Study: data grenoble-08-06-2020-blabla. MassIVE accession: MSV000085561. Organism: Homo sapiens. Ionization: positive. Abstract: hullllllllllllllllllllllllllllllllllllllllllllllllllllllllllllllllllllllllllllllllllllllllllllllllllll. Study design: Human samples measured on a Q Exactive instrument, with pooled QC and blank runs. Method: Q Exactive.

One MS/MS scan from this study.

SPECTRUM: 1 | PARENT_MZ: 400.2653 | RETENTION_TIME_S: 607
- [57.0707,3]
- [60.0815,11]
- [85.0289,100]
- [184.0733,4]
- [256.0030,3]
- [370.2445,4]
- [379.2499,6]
Not annotated.
